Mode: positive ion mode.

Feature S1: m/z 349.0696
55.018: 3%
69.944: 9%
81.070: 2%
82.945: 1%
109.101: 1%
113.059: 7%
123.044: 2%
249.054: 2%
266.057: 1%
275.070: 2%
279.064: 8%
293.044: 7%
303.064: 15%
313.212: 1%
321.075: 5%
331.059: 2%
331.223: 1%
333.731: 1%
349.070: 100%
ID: C20H13O6+; most likely C20H12O6 as [M+H]+. No structure assigned. Retention 5.0 min.
Annotated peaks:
  m/z 55.018 C3H3O+
  m/z 249.054 C16H9O3+
  m/z 275.070 C18H11O3+
  m/z 279.064 C17H11O4+
  m/z 293.044 C17H9O5+
  m/z 303.064 C19H11O4+
  m/z 321.075 C19H13O5+
  m/z 331.059 C20H11O5+
  m/z 349.070 C20H13O6+ precursor
Chance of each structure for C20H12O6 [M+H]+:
  Hortein, O=C1CCC(O)=c2c(O)c(O)c3c4ccc(=O)c5c(O)ccc(c5-4)c3c21 (29%)
  none of these (71%)

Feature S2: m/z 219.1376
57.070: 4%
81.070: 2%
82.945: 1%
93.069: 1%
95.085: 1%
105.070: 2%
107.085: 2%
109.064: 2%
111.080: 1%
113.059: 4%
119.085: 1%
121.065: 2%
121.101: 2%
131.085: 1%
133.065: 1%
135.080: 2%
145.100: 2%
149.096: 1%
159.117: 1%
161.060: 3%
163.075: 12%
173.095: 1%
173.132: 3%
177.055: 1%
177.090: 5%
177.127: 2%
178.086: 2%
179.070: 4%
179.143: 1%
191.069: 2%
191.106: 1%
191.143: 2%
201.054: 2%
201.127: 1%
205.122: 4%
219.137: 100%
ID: Composition C14H19O2+; not identified further. Retention 5.2 min.
Annotated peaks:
  m/z 57.070 C4H9+
  m/z 81.070 C6H9+
  m/z 93.069 C7H9+
  m/z 95.085 C7H11+
  m/z 105.070 C8H9+
  m/z 107.085 C8H11+
  m/z 109.064 C7H9O+
  m/z 111.080 C7H11O+
  m/z 113.059 C6H9O2+
  m/z 119.085 C9H11+
  m/z 121.065 C8H9O+
  m/z 121.101 C9H13+
  m/z 131.085 C10H11+
  m/z 133.065 C9H9O+
  m/z 135.080 C9H11O+
  m/z 145.100 C11H13+
  m/z 149.096 C10H13O+
  m/z 159.117 C12H15+
  m/z 161.060 C10H9O2+
  m/z 163.075 C10H11O2+
  m/z 173.095 C12H13O+
  m/z 173.132 C13H17+
  m/z 177.090 C11H13O2+
  m/z 177.127 C12H17O+
  m/z 191.106 C12H15O2+
  m/z 191.143 C13H19O+
  m/z 201.127 C14H17O+
  m/z 205.122 C13H17O2+
  m/z 219.137 C14H19O2+ precursor

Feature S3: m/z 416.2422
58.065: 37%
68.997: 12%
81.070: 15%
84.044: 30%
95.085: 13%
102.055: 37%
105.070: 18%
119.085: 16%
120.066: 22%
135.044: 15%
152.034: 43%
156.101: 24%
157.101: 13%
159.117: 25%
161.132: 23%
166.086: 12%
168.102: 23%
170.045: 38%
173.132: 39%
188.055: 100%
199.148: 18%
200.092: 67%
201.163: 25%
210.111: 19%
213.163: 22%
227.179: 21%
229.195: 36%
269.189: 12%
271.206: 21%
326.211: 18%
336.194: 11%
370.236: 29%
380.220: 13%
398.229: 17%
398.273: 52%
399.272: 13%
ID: C24H34NO5+; most likely C24H33NO5 as [M+H]+. No structure assigned. Retention 5.3 min.
Annotated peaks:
  m/z 58.065 C3H8N+
  m/z 68.997 C3HO2+
  m/z 81.070 C6H9+
  m/z 84.044 C4H6NO+
  m/z 95.085 C7H11+
  m/z 102.055 C4H8NO2+
  m/z 105.070 C8H9+
  m/z 119.085 C9H11+
  m/z 120.066 C4H10NO3+
  m/z 135.044 C8H7O2+
  m/z 152.034 C7H6NO3+
  m/z 156.101 C8H14NO2+
  m/z 157.101 C12H13+
  m/z 159.117 C12H15+
  m/z 161.132 C12H17+
  m/z 166.086 C9H12NO2+
  m/z 168.102 C9H14NO2+
  m/z 170.045 C7H8NO4+
  m/z 173.132 C13H17+
  m/z 188.055 C7H10NO5+
  m/z 199.148 C15H19+
  m/z 200.092 C9H14NO4+
  m/z 201.163 C15H21+
  m/z 213.163 C16H21+
  m/z 227.179 C17H23+
  m/z 229.195 C17H25+
  m/z 269.189 C19H25O+
  m/z 271.206 C19H27O+
  m/z 326.211 C21H28NO2+
  m/z 336.194 C22H26NO2+
  m/z 370.236 C23H32NO3+
  m/z 380.220 C24H30NO3+

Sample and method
Instrument: Q Exactive
Study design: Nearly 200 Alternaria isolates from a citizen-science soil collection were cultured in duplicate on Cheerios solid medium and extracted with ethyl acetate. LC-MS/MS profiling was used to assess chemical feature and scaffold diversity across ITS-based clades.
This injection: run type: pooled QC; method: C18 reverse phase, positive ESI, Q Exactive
Title: Chemical and Genetic Fungal Diversity
MassIVE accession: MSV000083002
